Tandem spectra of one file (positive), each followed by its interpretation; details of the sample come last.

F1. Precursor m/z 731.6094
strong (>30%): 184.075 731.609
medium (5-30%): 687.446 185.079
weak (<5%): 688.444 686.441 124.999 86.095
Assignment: Level 3: SM 36:1;O2 | C41H83N2O6P | [M+H]+. Retention 12.3 min.
Assigned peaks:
184.075 C12H10NO+
731.609 precursor

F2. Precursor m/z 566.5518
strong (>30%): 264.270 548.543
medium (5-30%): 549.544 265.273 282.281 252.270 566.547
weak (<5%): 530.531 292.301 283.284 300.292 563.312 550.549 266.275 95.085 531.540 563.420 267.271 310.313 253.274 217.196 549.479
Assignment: Lipid: Cer 18:1;O2/18:0 (C36H71NO3, [M+H]+). Retention 11.7 min.
Assigned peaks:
252.270 C17H34N+
292.301 C20H38N+
530.531 C36H68NO+ (2 H2O lost)
548.543 C36H70NO2+ (H2O lost)
566.547 precursor

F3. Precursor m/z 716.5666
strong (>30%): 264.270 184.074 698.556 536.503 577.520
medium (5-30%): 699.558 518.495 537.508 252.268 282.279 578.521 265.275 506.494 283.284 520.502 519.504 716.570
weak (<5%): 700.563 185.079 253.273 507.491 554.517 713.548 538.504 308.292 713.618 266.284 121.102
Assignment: C40H77NO9, [M+H]+: HexCer 34:1;O3 or an isomer (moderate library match). Retention 12.3 min.
Assigned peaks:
184.074 C12H10NO+
252.268 C17H34N+
264.270 C18H34N+
282.279 C18H36NO+
506.494 C33H64NO2+
716.570 precursor

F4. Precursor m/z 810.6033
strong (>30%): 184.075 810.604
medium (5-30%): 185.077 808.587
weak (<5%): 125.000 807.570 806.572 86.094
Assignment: Level 3: PC 38:4 | C46H84NO8P | [M+H]+. Retention 12.3 min.
Assigned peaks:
184.075 C12H10NO+
810.604 precursor

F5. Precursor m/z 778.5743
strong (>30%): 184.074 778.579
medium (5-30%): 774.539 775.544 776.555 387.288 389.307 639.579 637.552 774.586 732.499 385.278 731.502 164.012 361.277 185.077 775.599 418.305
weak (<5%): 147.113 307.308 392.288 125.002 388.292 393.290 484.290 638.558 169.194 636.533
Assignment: Ion formula probably C45H81NO7P+. Likely class: Glycerophospholipids. Confidence 0.74. Retention 12.7 min.
Assigned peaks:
184.074 C5H15NO4P+
387.288 C25H39O3+
778.579 precursor

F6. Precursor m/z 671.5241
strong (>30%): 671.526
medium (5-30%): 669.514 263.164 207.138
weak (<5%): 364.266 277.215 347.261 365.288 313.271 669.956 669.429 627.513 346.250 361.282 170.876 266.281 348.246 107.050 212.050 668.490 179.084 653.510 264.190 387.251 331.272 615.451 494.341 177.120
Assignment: Unknown. Retention 12.8 min.

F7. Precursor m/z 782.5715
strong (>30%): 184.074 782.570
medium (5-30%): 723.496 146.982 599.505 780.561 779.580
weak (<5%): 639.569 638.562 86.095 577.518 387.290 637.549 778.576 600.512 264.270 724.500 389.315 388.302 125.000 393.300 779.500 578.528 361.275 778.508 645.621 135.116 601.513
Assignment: The ion is C42H82NNaO8P+. Confidence 0.97. Retention 12.9 min.
Assigned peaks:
146.982 C2H5NaO4P+
599.505 C39H67O4+
639.569 C41H76NaO3+
723.496 C39H73NaO8P+ (C3H9N lost)
782.570 precursor

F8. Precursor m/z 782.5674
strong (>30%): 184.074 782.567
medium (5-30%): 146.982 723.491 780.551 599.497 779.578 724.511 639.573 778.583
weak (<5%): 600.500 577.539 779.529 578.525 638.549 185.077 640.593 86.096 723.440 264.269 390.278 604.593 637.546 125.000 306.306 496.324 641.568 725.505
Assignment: The ion is C42H82NNaO8P+. Likely class: Glycerophospholipids. Confidence 0.97. Retention 13.0 min.
Assigned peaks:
146.982 C2H5NaO4P+
184.074 C5H15NO4P+
723.491 C39H73NaO8P+ (C3H9N lost)
782.567 precursor

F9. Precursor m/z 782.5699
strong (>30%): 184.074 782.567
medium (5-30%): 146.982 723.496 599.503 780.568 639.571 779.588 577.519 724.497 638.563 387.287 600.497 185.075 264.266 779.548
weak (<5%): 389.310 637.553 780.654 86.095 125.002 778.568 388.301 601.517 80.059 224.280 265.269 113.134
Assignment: The ion is C42H82NNaO8P+. Confidence 0.97. Retention 13.0 min.
Assigned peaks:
146.982 C2H5NaO4P+
184.074 C12H10NO+
264.266 C16H35NNa+
600.497 C36H67NNaO4+
723.496 C39H73NaO8P+ (C3H9N lost)
782.567 precursor

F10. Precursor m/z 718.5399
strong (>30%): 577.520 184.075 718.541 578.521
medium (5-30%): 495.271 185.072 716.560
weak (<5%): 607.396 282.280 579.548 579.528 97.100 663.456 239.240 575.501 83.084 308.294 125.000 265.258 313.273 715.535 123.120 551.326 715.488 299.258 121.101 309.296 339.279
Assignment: The ion is C39H77NO8P+. Confidence 1.00. Retention 11.7 min.
Assigned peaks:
184.075 C12H10NO+
577.520 C37H69O4+
718.541 precursor

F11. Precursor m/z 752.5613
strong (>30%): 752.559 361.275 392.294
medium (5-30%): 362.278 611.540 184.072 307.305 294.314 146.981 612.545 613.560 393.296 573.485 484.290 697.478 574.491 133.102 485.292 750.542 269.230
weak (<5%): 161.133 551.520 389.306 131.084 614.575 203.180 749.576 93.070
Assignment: The ion is C43H79NO7P+. Confidence 1.00. Retention 12.9 min.
Assigned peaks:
93.070 C7H9+
131.084 C10H11+
161.133 C12H17+
184.072 C5H15NO4P+
203.180 C15H23+
294.314 C20H40N+
361.275 C23H37O3+
389.306 C25H41O3+
551.520 C39H67O+
573.485 C37H65O4+
611.540 C41H71O3+
752.559 precursor

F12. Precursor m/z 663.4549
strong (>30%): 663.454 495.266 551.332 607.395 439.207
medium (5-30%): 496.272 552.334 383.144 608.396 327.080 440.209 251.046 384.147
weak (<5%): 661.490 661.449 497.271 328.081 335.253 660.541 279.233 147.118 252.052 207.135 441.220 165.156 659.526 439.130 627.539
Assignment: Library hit: Tris(2,4-di-tert-butylphenyl)phosphate; C42H63O4P; [M+H]+; c1cc(C(C)(C)C)cc(C(C)(C)C)c1OP(=O)(Oc1ccc(C(C)(C)C)cc1C(C)(C)C)Oc1ccc(C(C)(C)C)cc1C(C)(C)C. Retention 12.2 min.
Assigned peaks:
495.266 C30H40O4P+
663.454 precursor

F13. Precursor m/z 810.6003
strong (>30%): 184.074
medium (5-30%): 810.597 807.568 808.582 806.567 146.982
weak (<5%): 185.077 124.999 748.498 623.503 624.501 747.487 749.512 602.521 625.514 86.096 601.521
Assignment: Likely formula C46H84NO8P ([M+H]+, ion C46H85NO8P+). Likely class: Glycerophospholipids. Confidence 0.92. Retention 12.1 min.
Assigned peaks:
184.074 C5H15NO4P+
810.597 precursor

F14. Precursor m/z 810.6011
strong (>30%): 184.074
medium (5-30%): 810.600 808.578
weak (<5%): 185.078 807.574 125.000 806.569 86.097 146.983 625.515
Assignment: phosphatidylcholine; PC 38:4; C46H84NO8P; [M+H]+. Retention 12.2 min.
Assigned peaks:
184.074 C5H15NO4P+
810.600 precursor

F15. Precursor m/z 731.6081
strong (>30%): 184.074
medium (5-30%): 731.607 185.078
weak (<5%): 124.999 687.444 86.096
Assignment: Level 3: SM 36:1;O2 | C41H83N2O6P | [M+H]+. Retention 11.7 min.
Assigned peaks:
124.999 C2H6O4P+
184.074 C5H15NO4P+
731.607 precursor

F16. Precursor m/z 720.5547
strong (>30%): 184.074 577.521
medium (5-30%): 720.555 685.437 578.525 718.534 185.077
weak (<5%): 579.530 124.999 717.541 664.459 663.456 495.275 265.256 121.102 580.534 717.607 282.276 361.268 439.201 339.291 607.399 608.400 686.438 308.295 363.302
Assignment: Fragments are those of a phosphatidylcholine. Mass fits PC 31:0, C39H78NO8P, as [M+H]+. Retention 11.8 min.
Assigned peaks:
184.074 C5H15NO4P+
577.521 C37H69O4+
720.555 precursor

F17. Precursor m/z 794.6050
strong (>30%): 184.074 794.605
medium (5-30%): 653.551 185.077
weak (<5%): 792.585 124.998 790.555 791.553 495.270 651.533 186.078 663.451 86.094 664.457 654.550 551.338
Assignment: [M+H]+ of PC O-38:5, C46H84NO7P (rule-based lipid annotation). Retention 12.2 min.
Assigned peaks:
184.074 C5H15NO4P+
794.605 precursor

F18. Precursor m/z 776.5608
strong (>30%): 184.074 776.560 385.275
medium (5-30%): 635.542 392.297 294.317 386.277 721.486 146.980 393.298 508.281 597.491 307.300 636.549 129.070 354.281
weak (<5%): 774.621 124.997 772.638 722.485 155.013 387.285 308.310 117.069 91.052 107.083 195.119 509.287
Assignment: The ion is C45H79NO7P+. Likely class: Glycerophospholipids. Confidence 1.00. Retention 11.7 min.
Assigned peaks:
129.070 C10H9+
184.074 C5H15NO4P+
307.300 C21H39O+
392.297 C27H38NO+
508.281 C27H43NO6P+
635.542 C43H71O3+
636.549 C39H75NO3P+
776.560 precursor

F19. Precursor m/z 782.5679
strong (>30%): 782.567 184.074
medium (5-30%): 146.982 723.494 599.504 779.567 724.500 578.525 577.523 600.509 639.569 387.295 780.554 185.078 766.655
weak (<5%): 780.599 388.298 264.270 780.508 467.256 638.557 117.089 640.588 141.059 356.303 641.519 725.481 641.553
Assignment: The ion is C42H82NNaO8P+. Confidence 0.97. Retention 13.0 min.
Assigned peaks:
146.982 C2H5NaO4P+
577.523 C40H67NO+•
638.557 C37H78NNaO3P+
639.569 C41H76NaO3+
723.494 C39H73NaO8P+ (C3H9N lost)
782.567 precursor

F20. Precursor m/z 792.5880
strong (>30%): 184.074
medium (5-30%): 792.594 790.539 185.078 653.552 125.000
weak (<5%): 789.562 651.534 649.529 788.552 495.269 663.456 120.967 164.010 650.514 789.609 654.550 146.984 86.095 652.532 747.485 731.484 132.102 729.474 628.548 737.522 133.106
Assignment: ether phosphatidylcholine; PC O-38:6; C46H82NO7P; [M+H]+. Retention 12.0 min.
Assigned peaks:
125.000 C2H6O4P+
184.074 C5H15NO4P+
653.552 C43H73O4+
792.594 precursor

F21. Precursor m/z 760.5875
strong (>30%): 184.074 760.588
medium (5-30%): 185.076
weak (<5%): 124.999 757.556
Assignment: Likely formula C42H82NO8P ([M+H]+, ion C42H83NO8P+). Confidence 0.96. Retention 13.3 min.
Assigned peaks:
184.074 C5H15NO4P+
760.588 precursor

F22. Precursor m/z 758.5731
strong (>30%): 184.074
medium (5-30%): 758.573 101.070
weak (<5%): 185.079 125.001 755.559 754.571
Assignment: [M+H]+ of PC 34:2, C42H80NO8P (rule-based lipid annotation). Retention 12.3 min.
Assigned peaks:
184.074 C12H10NO+
758.573 precursor

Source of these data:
Species: Mus musculus
Instrument: maXis
Preparation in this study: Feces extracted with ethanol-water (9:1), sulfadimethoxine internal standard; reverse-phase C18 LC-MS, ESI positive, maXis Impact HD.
Genotype: Iga knockout
Strain: C57Bl/6
Material: feces
Extract: ethanol-water (9:1)
Treatment: high-fat diet
Time: 11 months
Health: obese no IgA
Method: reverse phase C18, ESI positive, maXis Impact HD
Antibiotics: none
Data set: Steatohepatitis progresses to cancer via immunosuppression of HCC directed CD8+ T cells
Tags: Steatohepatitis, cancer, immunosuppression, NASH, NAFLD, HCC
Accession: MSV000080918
